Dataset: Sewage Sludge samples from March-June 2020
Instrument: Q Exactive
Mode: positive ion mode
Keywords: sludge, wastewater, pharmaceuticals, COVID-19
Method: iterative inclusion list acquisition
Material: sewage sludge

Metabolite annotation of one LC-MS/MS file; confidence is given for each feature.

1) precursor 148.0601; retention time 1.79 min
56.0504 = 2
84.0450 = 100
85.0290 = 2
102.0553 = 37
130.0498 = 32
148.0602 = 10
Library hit: glutamic acid; C5H9NO4; [M+H]+; NC(CCC(=O)O)C(=O)O. Class: Organic acids and derivatives / Carboxylic acids and derivatives.
Annotated peaks: 148.0602 C5H10NO4+ (precursor) | 130.0498 C5H8NO3+ (loss of H2O) | 102.0553 C4H8NO2+ (loss of CH2O2) | 85.0290 C4H5O2+ (loss of CH5NO2) | 84.0450 C4H6NO+ (loss of CH2O2 + H2O) | 56.0504 C3H6N+ (loss of C2H4O4)

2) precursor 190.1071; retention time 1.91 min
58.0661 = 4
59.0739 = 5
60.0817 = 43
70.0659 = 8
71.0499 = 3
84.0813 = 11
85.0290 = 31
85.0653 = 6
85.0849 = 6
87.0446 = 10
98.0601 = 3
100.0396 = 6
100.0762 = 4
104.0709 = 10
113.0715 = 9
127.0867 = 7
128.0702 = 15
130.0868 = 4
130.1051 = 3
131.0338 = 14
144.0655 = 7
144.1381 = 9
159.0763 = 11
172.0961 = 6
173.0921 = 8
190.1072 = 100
The ion is C8H16NO4+. Confidence 0.98.
Annotated peaks: 190.1072 C8H16NO4+ (precursor) | 144.0655 C6H10NO3+ (loss of C2H6O) | 131.0338 C5H7O4+ (loss of C3H9N) | 130.0868 C6H12NO2+ (loss of C2H4O2) | 128.0702 C6H10NO2+ (loss of C2H6O2) | 104.0709 C4H10NO2+ (loss of C4H6O2) | 100.0762 C5H10NO+ (loss of C3H6O3) | 100.0396 C4H6NO2+ (loss of C4H10O2) | 98.0601 C5H8NO+ (loss of C3H8O3) | 87.0446 C4H7O2+ | 85.0653 C5H9O+ | 85.0290 C4H5O2+ | 84.0813 C5H10N+ | 71.0499 C4H7O+ | 70.0659 C4H8N+ | 60.0817 C3H10N+ | 58.0661 C3H8N+

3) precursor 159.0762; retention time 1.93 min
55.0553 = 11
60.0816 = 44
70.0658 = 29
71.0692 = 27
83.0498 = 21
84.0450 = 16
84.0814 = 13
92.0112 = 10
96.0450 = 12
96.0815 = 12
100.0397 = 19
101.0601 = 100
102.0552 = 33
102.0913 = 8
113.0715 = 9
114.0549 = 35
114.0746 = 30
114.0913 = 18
The ion is C6H11N2O3+. Confidence 0.99.
Annotated peaks: 114.0549 C5H8NO2+ (loss of CH3NO) | 113.0715 C5H9N2O+ (loss of CH2O2) | 102.0552 C4H8NO2+ (loss of C2H3NO) | 101.0601 C5H9O2+ (loss of CH2N2O) | 100.0397 C4H6NO2+ (loss of C2H5NO) | 96.0450 C5H6NO+ (loss of CH5NO2) | 84.0814 C5H10N+ (loss of CHNO3) | 84.0450 C4H6NO+ (loss of C2H5NO2) | 83.0498 C5H7O+ (loss of CH4N2O2) | 70.0658 C4H8N+ (loss of C2H3NO3) | 60.0816 C3H10N+ (loss of C3HNO3) | 55.0553 C4H7+

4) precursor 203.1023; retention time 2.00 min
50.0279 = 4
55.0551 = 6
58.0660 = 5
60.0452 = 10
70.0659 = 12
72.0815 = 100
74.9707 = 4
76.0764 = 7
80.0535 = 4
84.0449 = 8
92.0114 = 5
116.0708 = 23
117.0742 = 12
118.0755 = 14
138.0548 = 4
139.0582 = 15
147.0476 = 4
The ion is C8H15N2O4+. Likely class: Carboxylic acids and derivatives. Confidence 0.99.
Annotated peaks: 116.0708 C5H10NO2+ (loss of C3H5NO2) | 84.0449 C4H6NO+ | 76.0764 C3H10NO+ | 72.0815 C4H10N+ | 70.0659 C4H8N+ | 60.0452 C2H6NO+ | 58.0660 C3H8N+ | 55.0551 C4H7+

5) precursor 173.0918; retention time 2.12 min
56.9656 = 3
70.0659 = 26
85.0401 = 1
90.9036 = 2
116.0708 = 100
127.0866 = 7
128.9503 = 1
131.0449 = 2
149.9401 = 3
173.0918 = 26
[M+H]+ of C7H12N2O3: Glycyl-L-proline, NCC(=O)N1CCCC1C(=O)O, or an isomer much like it. Likely class: Carboxylic acids and derivatives. Confidence 0.90.
Annotated peaks: 173.0918 C7H13N2O3+ (precursor) | 127.0866 C6H11N2O+ (loss of CH2O2) | 116.0708 C5H10NO2+ (loss of C2H3NO) | 70.0659 C4H8N+
Candidates for C7H12N2O3 [M+H]+, with the chance of each: 0.90 Glycyl-L-proline, NCC(=O)N1CCCC1C(=O)O | 0.10 none of these
